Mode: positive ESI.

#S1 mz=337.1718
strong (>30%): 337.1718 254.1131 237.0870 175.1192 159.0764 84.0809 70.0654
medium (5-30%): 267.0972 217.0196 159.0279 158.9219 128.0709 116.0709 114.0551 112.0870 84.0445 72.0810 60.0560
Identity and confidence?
Likely formula C12H24N4O7 ([M+H]+, ion C12H25N4O7+). RT = 15 s.
Fragment ions: 70.0654 C4H8N+ | 72.0810 C4H10N+ | 84.0445 C4H6NO+ | 84.0809 C5H10N+ | 112.0870 C5H10N3+ | 114.0551 C5H8NO2+ | 116.0709 C5H10NO2+ | 128.0709 C6H10NO2+ | 159.0279 C4H5N3O4+• | 159.0764 C6H11N2O3+ (loss of C6H14N2O4) | 175.1192 C6H15N4O2+ (loss of C6H10O5) | 237.0870 C11H13N2O4+ (loss of CH12N2O3) | 254.1131 C11H16N3O4+ (loss of CH9NO3) | 337.1718 C12H25N4O7+ precursor

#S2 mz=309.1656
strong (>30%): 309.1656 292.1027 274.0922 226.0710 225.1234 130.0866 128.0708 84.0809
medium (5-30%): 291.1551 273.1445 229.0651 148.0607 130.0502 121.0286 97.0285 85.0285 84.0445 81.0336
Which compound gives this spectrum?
Likely formula C12H24N2O7 ([M+H]+, ion C12H25N2O7+). RT = 15 s.
Fragment ions: 81.0336 C5H5O+ | 84.0445 C4H6NO+ | 84.0809 C5H10N+ | 85.0285 C4H5O2+ | 97.0285 C5H5O2+ | 121.0286 C7H5O2+ (loss of C5H20N2O5) | 128.0708 C6H10NO2+ (loss of C6H15NO5) | 130.0502 C5H8NO3+ (loss of C7H17NO4) | 130.0866 C6H12NO2+ (loss of C6H13NO5) | 148.0607 C5H10NO4+ (loss of C7H15NO3) | 225.1234 C11H17N2O3+ (loss of CH8O4) | 273.1445 C12H21N2O5+ (loss of 2 H2O) | 291.1551 C12H23N2O6+ (loss of H2O) | 309.1656 C12H25N2O7+ precursor
Ranked candidates for C12H24N2O7 [M+H]+: fructosyl-lysine, NC(CCCCNCC(=O)C(O)C(O)C(O)CO)C(=O)O 36% | NC(CCCCNCC1(O)OCC(O)C(O)C1O)C(=O)O 8% | NCCCCC(NCC(=O)C(O)C(O)C(O)CO)C(=O)O 5% | e-Fructoselysine, NC(CCCCNCC1(O)OC(CO)C(O)C1O)C(=O)O 5% | NCCCCC(NCC1(O)OC(CO)C(O)C1O)C(=O)O 4% | other 42%

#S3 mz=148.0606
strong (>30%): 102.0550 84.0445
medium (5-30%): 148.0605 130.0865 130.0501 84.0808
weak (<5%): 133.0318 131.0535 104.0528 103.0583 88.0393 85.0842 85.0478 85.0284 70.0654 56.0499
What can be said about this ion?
C5H9NO4, seen as [M+H]+. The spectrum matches glutamic acid, NC(CCC(=O)O)C(=O)O (MSI level 2). A positional isomer or stereoisomer could give the same spectrum. Compound class: Organic acids and derivatives / Carboxylic acids and derivatives. Co-elutes with S2, which gives this ion as a fragment: possibly formed in the source. RT = 16 s.
Fragment ions: 56.0499 C3H6N+ (loss of C2H4O4) | 84.0445 C4H6NO+ (loss of CH2O2 + H2O) | 85.0284 C4H5O2+ (loss of CH5NO2) | 102.0550 C4H8NO2+ (loss of CH2O2) | 130.0501 C5H8NO3+ (loss of H2O) | 148.0605 C5H10NO4+ precursor

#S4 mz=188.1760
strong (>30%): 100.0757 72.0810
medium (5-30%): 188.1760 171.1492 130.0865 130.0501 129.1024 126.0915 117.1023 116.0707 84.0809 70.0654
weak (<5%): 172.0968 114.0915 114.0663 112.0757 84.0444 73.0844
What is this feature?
[M+H]+, C9H21N3O, CC(=O)NCCCNCCCCN, N1-Acetylspermidine [level 2]. Belongs to Organic acids and derivatives / Carboximidic acids and derivatives. RT = 17 s.
Fragment ions: 70.0654 C4H8N+ (loss of C5H14N2O) | 72.0810 C4H10N+ from *CCCCN | 84.0444 C4H6NO+ (loss of C5H16N2) | 84.0809 C5H10N+ (loss of C4H12N2O) | 100.0757 C5H10NO+ from *CCCNC(C)=O | 114.0915 C6H12NO+ (loss of C3H10N2) | 117.1023 C5H13N2O+ from *NCCCNC(C)=O | 129.1024 C6H13N2O+ from *CNCCCNC(C)=O | 171.1492 C9H19N2O+ (loss of NH3) | 188.1760 C9H22N3O+ precursor

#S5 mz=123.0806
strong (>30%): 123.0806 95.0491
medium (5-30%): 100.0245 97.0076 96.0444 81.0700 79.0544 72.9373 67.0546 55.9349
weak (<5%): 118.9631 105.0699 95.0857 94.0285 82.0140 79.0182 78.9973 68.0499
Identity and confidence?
Likely formula C8H10O ([M+H]+, ion C8H11O+). RT = 3 s.
Fragment ions: 67.0546 C5H7+ (loss of C3H4O) | 79.0182 C5H3O+ (loss of C3H8) | 79.0544 C6H7+ (loss of C2H4O) | 81.0700 C6H9+ (loss of C2H2O) | 95.0491 C6H7O+ (loss of C2H4) | 95.0857 C7H11+ (loss of CO) | 105.0699 C8H9+ (loss of H2O) | 123.0806 C8H11O+ precursor
Ranked candidates for C8H10O [M+H]+: 4-Ethylphenol, CCc1ccc(O)cc1 12% | 2-Ethylphenol, CCc1ccccc1O 7% | 3-Ethylphenol, CCc1cccc(O)c1 6% | 2-Phenylethanol, OCCc1ccccc1 3% | 1-Phenylethanol, CC(O)c1ccccc1 3% | other 69%

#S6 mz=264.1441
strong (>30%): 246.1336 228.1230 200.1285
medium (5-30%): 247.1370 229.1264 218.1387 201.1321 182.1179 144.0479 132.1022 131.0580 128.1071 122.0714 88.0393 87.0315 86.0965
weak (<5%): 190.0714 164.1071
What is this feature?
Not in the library, but it fragments like a known compound (CC(C)(C)C(N)C(=O)OCC(=O)C(O)C(O)C(O)CO) offset by -30.0106 = -CH2O. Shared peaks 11, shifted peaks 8. Likely C11H21NO6, observed as [M+H]+. Treat the relationship as a lead only. RT = 24 s.
Fragment ions: 86.0965 C5H12N+ (loss of C6H10O6) | 128.1071 C7H14NO+ (loss of C4H8O5) | 132.1022 C6H14NO2+ (loss of C5H8O4) | 164.1071 C10H14NO+ (loss of CH8O5) | 182.1179 C10H16NO2+ (loss of CH6O4) | 200.1285 C10H18NO3+ (loss of CH2O2 + H2O) | 218.1387 C10H20NO4+ (loss of CH2O2) | 228.1230 C11H18NO4+ (loss of 2 H2O) | 246.1336 C11H20NO5+ (loss of H2O)

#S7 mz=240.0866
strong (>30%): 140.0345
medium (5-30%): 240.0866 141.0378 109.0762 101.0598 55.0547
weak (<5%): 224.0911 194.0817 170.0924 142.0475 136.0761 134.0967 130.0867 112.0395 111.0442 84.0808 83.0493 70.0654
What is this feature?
Likely formula C11H13NO5 ([M+H]+, ion C11H14NO5+). Likely class: Pyridines and derivatives. RT = 23 s.
Fragment ions: 55.0547 C4H7+ (loss of C7H7NO5) | 83.0493 C5H7O+ (loss of C6H7NO4) | 84.0808 C5H10N+ (loss of C6H4O5) | 101.0598 C5H9O2+ (loss of C6H5NO3) | 112.0395 C5H6NO2+ (loss of C6H8O3) | 140.0345 C6H6NO3+ (loss of C5H8O2) | 240.0866 C11H14NO5+ precursor

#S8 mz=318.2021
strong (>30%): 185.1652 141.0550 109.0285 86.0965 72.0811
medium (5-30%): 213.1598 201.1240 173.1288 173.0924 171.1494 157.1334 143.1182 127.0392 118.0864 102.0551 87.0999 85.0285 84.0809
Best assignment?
Likely formula C14H27N3O5 ([M+H]+, ion C14H28N3O5+). Likely class: Polypeptides. RT = 28 s.
Fragment ions: 72.0811 C4H10N+ | 84.0809 C5H10N+ | 85.0285 C4H5O2+ | 86.0965 C5H12N+ | 102.0551 C4H8NO2+ | 109.0285 C6H5O2+ | 118.0864 C5H12NO2+ | 127.0392 C6H7O3+ (loss of C8H21N3O2) | 141.0550 C7H9O3+ (loss of C7H19N3O2) | 143.1182 C7H15N2O+ (loss of C7H13NO4) | 157.1334 C8H17N2O+ (loss of C6H11NO4) | 171.1494 C9H19N2O+ (loss of C5H9NO4) | 173.0924 C7H13N2O3+ (loss of C7H15NO2) | 173.1288 C8H17N2O2+ (loss of C6H11NO3) | 185.1652 C10H21N2O+ (loss of C4H7NO4) | 201.1240 C9H17N2O3+ (loss of C5H11NO2) | 213.1598 C11H21N2O2+ (loss of C3H7NO3)

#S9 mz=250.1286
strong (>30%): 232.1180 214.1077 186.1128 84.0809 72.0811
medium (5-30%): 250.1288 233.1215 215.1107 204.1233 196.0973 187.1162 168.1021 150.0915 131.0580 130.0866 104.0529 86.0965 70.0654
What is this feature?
Likely formula C10H19NO6 ([M+H]+, ion C10H20NO6+). Likely class: Carboxylic acids and derivatives. RT = 19 s.
Fragment ions: 70.0654 C4H8N+ (loss of C6H12O6) | 72.0811 C4H10N+ (loss of C6H10O6) | 84.0809 C5H10N+ (loss of C5H10O6) | 86.0965 C5H12N+ (loss of C5H8O6) | 130.0866 C6H12NO2+ (loss of C4H8O4) | 150.0915 C9H12NO+ (loss of CH8O5) | 168.1021 C9H14NO2+ (loss of CH6O4) | 186.1128 C9H16NO3+ (loss of CH2O2 + H2O) | 196.0973 C10H14NO3+ (loss of 3 H2O) | 204.1233 C9H18NO4+ (loss of CH2O2) | 214.1077 C10H16NO4+ (loss of 2 H2O) | 232.1180 C10H18NO5+ (loss of H2O) | 250.1288 C10H20NO6+ precursor
Ranked candidates for C10H19NO6 [M+H]+: CC(C)C(NCC1(O)OCC(O)C1O)C(=O)O (in silico) 14% | CC(C)C(NCC(=O)C(O)C(O)CO)C(=O)O 13% | O=C(O)CCCCNCC1(O)OCC(O)C1O 4% | other 69%

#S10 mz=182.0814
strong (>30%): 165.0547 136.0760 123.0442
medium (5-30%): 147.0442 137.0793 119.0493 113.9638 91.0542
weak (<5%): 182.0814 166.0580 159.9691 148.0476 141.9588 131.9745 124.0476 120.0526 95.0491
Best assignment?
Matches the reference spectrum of Tyrosine. Formula C9H11NO3, ion [M+H]+, structure NC(Cc1ccc(O)cc1)C(=O)O. Belongs to Organic acids and derivatives / Carboxylic acids and derivatives. RT = 22 s.
Fragment ions: 91.0542 C7H7+ (loss of C2H5NO3) | 95.0491 C6H7O+ (loss of C3H5NO2) | 119.0493 C8H7O+ (loss of CH5NO2) | 123.0442 C7H7O2+ (loss of C2H5NO) | 136.0760 C8H10NO+ (loss of CH2O2) | 147.0442 C9H7O2+ (loss of H2O + NH3) | 165.0547 C9H9O3+ (loss of NH3) | 182.0814 C9H12NO3+ precursor

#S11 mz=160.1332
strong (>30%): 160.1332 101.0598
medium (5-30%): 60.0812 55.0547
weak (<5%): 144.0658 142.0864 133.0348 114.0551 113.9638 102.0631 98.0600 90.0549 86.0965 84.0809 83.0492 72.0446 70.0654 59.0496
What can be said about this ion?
The ion is C8H18NO2+. RT = 17 s.
Fragment ions: 55.0547 C4H7+ (loss of C4H11NO2) | 60.0812 C3H10N+ (loss of C5H8O2) | 70.0654 C4H8N+ (loss of C4H10O2) | 83.0492 C5H7O+ (loss of C3H11NO) | 101.0598 C5H9O2+ (loss of C3H9N) | 160.1332 C8H18NO2+ precursor

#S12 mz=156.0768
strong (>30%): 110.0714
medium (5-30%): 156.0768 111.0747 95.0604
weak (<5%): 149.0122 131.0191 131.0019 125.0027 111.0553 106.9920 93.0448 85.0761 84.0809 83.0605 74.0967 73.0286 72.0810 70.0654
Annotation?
The ion is C6H10N3O2+. Likely class: Carboxylic acids and derivatives. RT = 14 s.
Fragment ions: 95.0604 C5H7N2+ (loss of CH3NO2) | 110.0714 C5H8N3+ (loss of CH2O2) | 156.0768 C6H10N3O2+ precursor

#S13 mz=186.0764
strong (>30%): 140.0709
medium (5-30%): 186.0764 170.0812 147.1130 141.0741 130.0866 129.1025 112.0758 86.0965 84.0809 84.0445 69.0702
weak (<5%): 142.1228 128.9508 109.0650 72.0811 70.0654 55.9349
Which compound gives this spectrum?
The ion is C8H12NO4+. RT = 25 s.
Fragment ions: 69.0702 C5H9+ (loss of C3H3NO4) | 84.0445 C4H6NO+ (loss of C4H6O3) | 84.0809 C5H10N+ (loss of C3H2O4) | 86.0965 C5H12N+ (loss of C3O4) | 112.0758 C6H10NO+ (loss of C2H2O3) | 130.0866 C6H12NO2+ (loss of C2O2) | 140.0709 C7H10NO2+ (loss of CH2O2) | 186.0764 C8H12NO4+ precursor
Ranked candidates for C8H11NO4 [M+H]+: 1-(2-oxopropanoyl)pyrrolidine-2-carboxylic acid, CC(=O)C(=O)N1CCCC1C(=O)O 23% | other 77%

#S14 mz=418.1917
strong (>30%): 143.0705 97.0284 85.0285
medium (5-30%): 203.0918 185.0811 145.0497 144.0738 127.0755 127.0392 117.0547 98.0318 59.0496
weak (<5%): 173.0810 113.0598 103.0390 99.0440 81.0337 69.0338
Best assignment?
Level 3: related to the [M+NH4]+ ion of Palatinose, OCC1OC(OCC2OC(O)(CO)C(O)C2O)C(O)C(O)C1O, with +C3H6O (+58.0419 Da). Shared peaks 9, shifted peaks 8. So [M+NH4]+ of C15H28O12. The scaffold is a hypothesis. RT = 18 s.
Fragment ions: 69.0338 C4H5O+ | 81.0337 C5H5O+ | 85.0285 C4H5O2+ | 97.0284 C5H5O2+ | 99.0440 C5H7O2+ | 103.0390 C4H7O3+ | 113.0598 C6H9O2+ | 127.0392 C6H7O3+ | 127.0755 C7H11O2+ | 143.0705 C7H11O3+ | 145.0497 C6H9O4+ | 173.0810 C8H13O4+ | 185.0811 C9H13O4+ | 203.0918 C9H15O5+

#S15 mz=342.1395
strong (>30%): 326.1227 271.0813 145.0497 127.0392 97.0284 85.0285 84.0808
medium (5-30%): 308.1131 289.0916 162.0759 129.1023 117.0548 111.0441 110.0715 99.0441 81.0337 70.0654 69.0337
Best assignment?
The ion is C12H24NO10+. RT = 18 s.
Fragment ions: 69.0337 C4H5O+ | 81.0337 C5H5O+ | 85.0285 C4H5O2+ | 97.0284 C5H5O2+ | 99.0441 C5H7O2+ | 111.0441 C6H7O2+ | 117.0548 C5H9O3+ | 127.0392 C6H7O3+ | 145.0497 C6H9O4+ (loss of C6H15NO6) | 162.0759 C6H12NO4+ (loss of C6H12O6) | 271.0813 C12H15O7+ (loss of H9NO3) | 289.0916 C12H17O8+ (loss of 2 H2O + NH3)

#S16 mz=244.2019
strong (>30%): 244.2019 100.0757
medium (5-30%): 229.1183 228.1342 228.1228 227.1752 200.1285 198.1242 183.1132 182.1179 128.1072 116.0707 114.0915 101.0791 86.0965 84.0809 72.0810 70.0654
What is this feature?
Likely formula C12H25N3O2 ([M+H]+, ion C12H26N3O2+). Likely class: Carboxylic acids and derivatives. RT = 23 s.
Fragment ions: 70.0654 C4H8N+ (loss of C8H18N2O2) | 72.0810 C4H10N+ (loss of C8H16N2O2) | 84.0809 C5H10N+ (loss of C7H16N2O2) | 86.0965 C5H12N+ (loss of C7H14N2O2) | 100.0757 C5H10NO+ (loss of C7H16N2O) | 114.0915 C6H12NO+ (loss of C6H14N2O) | 116.0707 C5H10NO2+ (loss of C7H16N2) | 128.1072 C7H14NO+ (loss of C5H12N2O) | 227.1752 C12H23N2O2+ (loss of NH3) | 244.2019 C12H26N3O2+ precursor
Ranked candidates for C12H25N3O2 [M+H]+: CCC(=O)NCCCCNCCCNC(C)=O (in silico) 17% | CCC(=O)NCCCNCCCCNC(C)=O (in silico) 4% | other 79%

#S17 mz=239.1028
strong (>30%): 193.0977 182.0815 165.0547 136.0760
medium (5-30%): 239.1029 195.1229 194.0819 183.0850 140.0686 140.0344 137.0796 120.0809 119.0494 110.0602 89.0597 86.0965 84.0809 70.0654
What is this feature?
Level 3: C11H14N2O4 | [M+H]+ | Gly-Tyr or isomer | NCC(=O)NC(Cc1ccc(O)cc1)C(=O)O. Class: Organic acids and derivatives > Carboxylic acids and derivatives. RT = 28 s.
Fragment ions: 70.0654 C4H8N+ (loss of C7H7NO4) | 84.0809 C5H10N+ (loss of C6H5NO4) | 86.0965 C5H12N+ (loss of C6H3NO4) | 119.0494 C8H7O+ (loss of C3H8N2O3) | 120.0809 C8H10N+ (loss of C3H5NO4) | 136.0760 C8H10NO+ (loss of C3H5NO3) | 140.0344 C6H6NO3+ (loss of C5H9NO) | 165.0547 C9H9O3+ (loss of C2H6N2O) | 182.0815 C9H12NO3+ (loss of C2H3NO) | 193.0977 C10H13N2O2+ (loss of CH2O2) | 194.0819 C10H12NO3+ (loss of CH3NO) | 239.1029 C11H15N2O4+ precursor

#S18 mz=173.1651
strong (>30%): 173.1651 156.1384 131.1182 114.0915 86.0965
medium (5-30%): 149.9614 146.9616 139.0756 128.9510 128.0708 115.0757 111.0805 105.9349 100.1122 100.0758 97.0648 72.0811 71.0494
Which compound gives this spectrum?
Likely formula C9H20N2O ([M+H]+, ion C9H21N2O+). Likely class: Carboximidic acids and derivatives. RT = 29 s.
Fragment ions: 71.0494 C4H7O+ (loss of C5H14N2) | 72.0811 C4H10N+ (loss of C5H11NO) | 86.0965 C5H12N+ (loss of C4H9NO) | 100.0758 C5H10NO+ (loss of C4H11N) | 100.1122 C6H14N+ (loss of C3H7NO) | 114.0915 C6H12NO+ (loss of C3H9N) | 131.1182 C6H15N2O+ (loss of C3H6) | 156.1384 C9H18NO+ (loss of NH3) | 173.1651 C9H21N2O+ precursor

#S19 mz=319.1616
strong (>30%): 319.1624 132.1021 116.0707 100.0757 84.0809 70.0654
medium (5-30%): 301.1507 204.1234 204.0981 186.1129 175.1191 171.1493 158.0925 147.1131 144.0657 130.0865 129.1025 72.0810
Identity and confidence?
Likely formula C12H22N4O6 ([M+H]+, ion C12H23N4O6+). RT = 15 s.
Fragment ions: 70.0654 C4H8N+ | 72.0810 C4H10N+ | 84.0809 C5H10N+ | 100.0757 C5H10NO+ | 116.0707 C5H10NO2+ | 129.1025 C6H13N2O+ (loss of C6H10N2O5) | 130.0865 C6H12NO2+ (loss of C6H11N3O4) | 132.1021 C6H14NO2+ (loss of C6H9N3O4) | 144.0657 C6H10NO3+ (loss of C6H13N3O3) | 147.1131 C6H15N2O2+ (loss of C6H8N2O4) | 158.0925 C6H12N3O2+ (loss of C6H11NO4) | 171.1493 C9H19N2O+ (loss of C3H4N2O5) | 175.1191 C6H15N4O2+ (loss of C6H8O4) | 186.1129 C9H16NO3+ (loss of C3H7N3O3) | 204.0981 C7H14N3O4+ (loss of C5H9NO2) | 204.1234 C9H18NO4+ (loss of C3H5N3O2) | 301.1507 C12H21N4O5+ (loss of H2O) | 319.1624 C12H23N4O6+ precursor
Ranked candidates for C12H22N4O6 [M+H]+: N=C(NCCCC(N)C(=O)O)NC(CCCC(=O)O)C(=O)O 10% | N=C(N)NCCCC(NC(CCCC(=O)O)C(=O)O)C(=O)O 4% | other 86%

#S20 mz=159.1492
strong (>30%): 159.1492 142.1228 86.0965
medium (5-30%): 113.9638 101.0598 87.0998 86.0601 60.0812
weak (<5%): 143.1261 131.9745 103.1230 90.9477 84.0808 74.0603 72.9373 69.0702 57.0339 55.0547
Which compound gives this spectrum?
Putatively C3:0 Cadaverine (C8H18N2O, [M+H]+): CCC(=O)NCCCCCN. RT = 20 s.
Fragment ions: 57.0339 C3H5O+ (loss of C5H14N2) | 60.0812 C3H10N+ (loss of C5H9NO) | 69.0702 C5H9+ (loss of C3H10N2O) | 74.0603 C3H8NO+ (loss of C5H11N) | 86.0601 C4H8NO+ from *CNC(=O)CC | 86.0965 C5H12N+ from *CCCCCN | 103.1230 C5H15N2+ from *NCCCCCN | 142.1228 C8H16NO+ (loss of NH3) | 159.1492 C8H19N2O+ precursor

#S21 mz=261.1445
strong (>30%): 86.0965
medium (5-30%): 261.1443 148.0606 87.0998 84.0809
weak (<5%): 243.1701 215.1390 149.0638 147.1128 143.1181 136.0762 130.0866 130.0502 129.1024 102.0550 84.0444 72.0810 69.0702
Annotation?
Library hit: Leu-Glu; C11H20N2O5; [M+H]+; CC(C)CC(N)C(=O)NC(CCC(=O)O)C(=O)O. No standard was run, so an isomer is possible. Belongs to Carboxylic acids and derivatives. RT = 23 s.
Fragment ions: 69.0702 C5H9+ (loss of C6H12N2O5) | 72.0810 C4H10N+ (loss of C7H11NO5) | 84.0444 C4H6NO+ (loss of C7H15NO4) | 84.0809 C5H10N+ (loss of C6H11NO5) | 86.0965 C5H12N+ (loss of C6H9NO5) | 102.0550 C4H8NO2+ (loss of C7H13NO3) | 129.1024 C6H13N2O+ (loss of C5H8O4) | 130.0502 C5H8NO3+ (loss of C6H13NO2) | 130.0866 C6H12NO2+ (loss of C5H9NO3) | 136.0762 C8H10NO+ (loss of C3H11NO4) | 143.1181 C7H15N2O+ (loss of C4H6O4) | 147.1128 C6H15N2O2+ (loss of C5H6O3) | 148.0606 C5H10NO4+ (loss of C6H11NO) | 215.1390 C10H19N2O3+ (loss of CH2O2) | 261.1443 C11H21N2O5+ precursor

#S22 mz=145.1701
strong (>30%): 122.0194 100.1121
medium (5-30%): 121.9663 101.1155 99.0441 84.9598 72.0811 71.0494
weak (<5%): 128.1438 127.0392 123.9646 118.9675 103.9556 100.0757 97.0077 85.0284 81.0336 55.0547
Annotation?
Likely formula C8H20N2 ([M+H]+, ion C8H21N2+). Likely class: Organonitrogen compounds. RT = 3 s.
Fragment ions: 72.0811 C4H10N+ (loss of C4H11N) | 100.1121 C6H14N+ (loss of C2H7N)

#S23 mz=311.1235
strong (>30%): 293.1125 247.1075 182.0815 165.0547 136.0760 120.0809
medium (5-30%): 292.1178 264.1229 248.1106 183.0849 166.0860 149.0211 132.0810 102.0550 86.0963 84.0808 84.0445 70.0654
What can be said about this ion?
Tentative: alpha-Glutamyl-Tyrosine (C14H18N2O6, [M+H]+), C(=O)(NC(Cc1ccc(O)cc1)C(=O)O)C(N)CCC(=O)O, or a close isomer. Belongs to Organic acids and derivatives / Carboxylic acids and derivatives. RT = 30 s.
Fragment ions: 84.0445 C4H6NO+ | 84.0808 C5H10N+ | 86.0963 C5H12N+ | 102.0550 C4H8NO2+ | 120.0809 C8H10N+ (loss of C6H9NO6) | 136.0760 C8H10NO+ (loss of C6H9NO5) | 165.0547 C9H9O3+ (loss of C5H10N2O3) | 166.0860 C9H12NO2+ (loss of C5H7NO4) | 182.0815 C9H12NO3+ (loss of C5H7NO3) | 247.1075 C13H15N2O3+ (loss of CH2O2 + H2O) | 293.1125 C14H17N2O5+ (loss of H2O)

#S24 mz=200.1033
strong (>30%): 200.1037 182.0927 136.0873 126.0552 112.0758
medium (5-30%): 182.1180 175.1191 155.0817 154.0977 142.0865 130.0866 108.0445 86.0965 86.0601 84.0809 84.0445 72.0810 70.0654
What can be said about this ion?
Tentative composition C8H14N3O3+. RT = 20 s.
Fragment ions: 70.0654 C4H8N+ (loss of C4H6N2O3) | 72.0810 C4H10N+ (loss of C4H4N2O3) | 84.0445 C4H6NO+ (loss of C4H8N2O2) | 84.0809 C5H10N+ (loss of C3H4N2O3) | 86.0601 C4H8NO+ (loss of C4H6N2O2) | 86.0965 C5H12N+ (loss of C3H2N2O3) | 108.0445 C6H6NO+ (loss of C2H8N2O2) | 112.0758 C6H10NO+ (loss of C2H4N2O2) | 126.0552 C6H8NO2+ (loss of C2H6N2O) | 130.0866 C6H12NO2+ (loss of C2H2N2O) | 136.0873 C7H10N3+ (loss of CH2O2 + H2O) | 142.0865 C7H12NO2+ (loss of CH2N2O) | 154.0977 C7H12N3O+ (loss of CH2O2) | 155.0817 C7H11N2O2+ (loss of CH3NO) | 182.0927 C8H12N3O2+ (loss of H2O) | 200.1037 C8H14N3O3+ precursor
Ranked candidates for C8H13N3O3 [M+H]+: 2-(2-hydroxyethylamino)-3-(1H-imidazol-5-yl)propanoic acid, O=C(O)C(Cc1cnc[nH]1)NCCO 11% | 4-(2-imino-3-methyl-5-oxoimidazolidin-1-yl)butanoic acid, CN1CC(=O)N(CCCC(=O)O)C1=N 8% | other 81%

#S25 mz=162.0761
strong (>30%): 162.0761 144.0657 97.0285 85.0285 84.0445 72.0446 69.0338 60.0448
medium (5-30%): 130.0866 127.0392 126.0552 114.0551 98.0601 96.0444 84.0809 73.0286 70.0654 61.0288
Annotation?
The ion is C6H12NO4+. Likely class: Organooxygen compounds. RT = 14 s.
Fragment ions: 60.0448 C2H6NO+ (loss of C4H6O3) | 61.0288 C2H5O2+ (loss of C4H7NO2) | 69.0338 C4H5O+ (loss of C2H7NO3) | 70.0654 C4H8N+ (loss of C2H4O4) | 72.0446 C3H6NO+ (loss of C3H6O3) | 73.0286 C3H5O2+ (loss of C3H7NO2) | 84.0445 C4H6NO+ (loss of C2H6O3) | 84.0809 C5H10N+ (loss of CH2O4) | 85.0285 C4H5O2+ (loss of C2H7NO2) | 96.0444 C5H6NO+ (loss of CH6O3) | 97.0285 C5H5O2+ (loss of CH7NO2) | 98.0601 C5H8NO+ (loss of CH2O2 + H2O) | 114.0551 C5H8NO2+ (loss of CH4O2) | 126.0552 C6H8NO2+ (loss of 2 H2O) | 127.0392 C6H7O3+ (loss of H2O + NH3) | 144.0657 C6H10NO3+ (loss of H2O) | 162.0761 C6H12NO4+ precursor

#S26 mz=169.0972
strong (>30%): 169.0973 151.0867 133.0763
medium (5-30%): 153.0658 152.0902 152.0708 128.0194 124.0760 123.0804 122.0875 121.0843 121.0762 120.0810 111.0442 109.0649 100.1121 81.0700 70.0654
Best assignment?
Likely formula C8H12N2O2 ([M+H]+, ion C8H13N2O2+). RT = 30 s.
Fragment ions: 70.0654 C4H8N+ (loss of C4H5NO2) | 81.0700 C6H9+ (loss of C2H4N2O2) | 109.0649 C7H9O+ (loss of CH4N2O) | 111.0442 C6H7O2+ (loss of C2H6N2) | 121.0762 C7H9N2+ (loss of CH4O2) | 124.0760 C7H10NO+ (loss of CH3NO) | 133.0763 C8H9N2+ (loss of 2 H2O) | 151.0867 C8H11N2O+ (loss of H2O) | 152.0708 C8H10NO2+ (loss of NH3) | 153.0658 C7H9N2O2+ (loss of CH4) | 169.0973 C8H13N2O2+ precursor
Ranked candidates for C8H12N2O2 [M+H]+: 2-[5-(2-hydroxyethyl)pyrazin-2-yl]ethanol, OCCc1cnc(CCO)cn1 30% | 2-[3-(2-hydroxyethyl)pyrazin-2-yl]ethanol, OCCc1nccnc1CCO 11% | other 59%

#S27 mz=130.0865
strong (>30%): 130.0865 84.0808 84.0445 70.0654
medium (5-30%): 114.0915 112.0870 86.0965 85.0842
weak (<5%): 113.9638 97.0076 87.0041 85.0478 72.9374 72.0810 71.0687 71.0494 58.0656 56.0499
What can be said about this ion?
The ion is C6H12NO2+. Likely class: Carboxylic acids and derivatives. May be an in-source fragment of S24. RT = 19 s.
Fragment ions: 70.0654 C4H8N+ (loss of C2H4O2) | 84.0445 C4H6NO+ (loss of C2H6O) | 84.0808 C5H10N+ (loss of CH2O2) | 86.0965 C5H12N+ (loss of CO2) | 130.0865 C6H12NO2+ precursor

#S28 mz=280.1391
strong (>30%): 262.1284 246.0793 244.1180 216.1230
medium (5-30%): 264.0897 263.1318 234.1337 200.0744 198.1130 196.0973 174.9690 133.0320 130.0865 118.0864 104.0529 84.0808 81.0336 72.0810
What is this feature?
Likely formula C11H21NO7 ([M+H]+, ion C11H22NO7+). Likely class: Carboxylic acids and derivatives. RT = 19 s.
Fragment ions: 72.0810 C4H10N+ | 81.0336 C5H5O+ (loss of C6H17NO6) | 84.0808 C5H10N+ (loss of C6H12O7) | 118.0864 C5H12NO2+ (loss of C6H10O5) | 130.0865 C6H12NO2+ (loss of C5H10O5) | 196.0973 C10H14NO3+ (loss of CH8O4) | 198.1130 C10H16NO3+ (loss of CH6O4) | 216.1230 C10H18NO4+ (loss of CH2O2 + H2O) | 234.1337 C10H20NO5+ (loss of CH2O2) | 244.1180 C11H18NO5+ (loss of 2 H2O) | 262.1284 C11H20NO6+ (loss of H2O)
Ranked candidates for C11H21NO7 [M+H]+: N-(1-Deoxy-1-fructosyl)valine, CC(C)C(NCC1(O)OC(CO)C(O)C1O)C(=O)O 15% | CC(C)C(NCC(=O)C(O)C(O)C(O)CO)C(=O)O 8% | N-(1-deoxy-fructopyranos-1-yl)-valine betaine, CC(C)C(NCC1(O)OCC(O)C(O)C1O)C(=O)O 7% | other 70%

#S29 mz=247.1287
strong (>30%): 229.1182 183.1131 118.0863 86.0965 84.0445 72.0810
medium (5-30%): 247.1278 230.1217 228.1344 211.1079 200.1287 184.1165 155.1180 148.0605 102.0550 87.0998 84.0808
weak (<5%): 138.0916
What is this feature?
Likely formula C10H18N2O5 ([M+H]+, ion C10H19N2O5+). Likely class: Carboxylic acids and derivatives. RT = 23 s.
Fragment ions: 72.0810 C4H10N+ (loss of C6H9NO5) | 84.0445 C4H6NO+ (loss of C6H13NO4) | 84.0808 C5H10N+ (loss of C5H9NO5) | 86.0965 C5H12N+ (loss of C5H7NO5) | 102.0550 C4H8NO2+ (loss of C6H11NO3) | 118.0863 C5H12NO2+ (loss of C5H7NO3) | 138.0916 C8H12NO+ (loss of C2H7NO4) | 148.0605 C5H10NO4+ (loss of C5H9NO) | 155.1180 C8H15N2O+ (loss of C2H4O4) | 183.1131 C9H15N2O2+ (loss of CH2O2 + H2O) | 211.1079 C10H15N2O3+ (loss of 2 H2O) | 229.1182 C10H17N2O4+ (loss of H2O) | 247.1278 C10H19N2O5+ precursor
Ranked candidates for C10H18N2O5 [M+H]+: H-glu-val-oh, CC(C)C(NC(=O)C(N)CCC(=O)O)C(=O)O 49% | gamma-glutamylvaline, CC(C)C(NC(=O)CCC(N)C(=O)O)C(=O)O 9% | other 42%
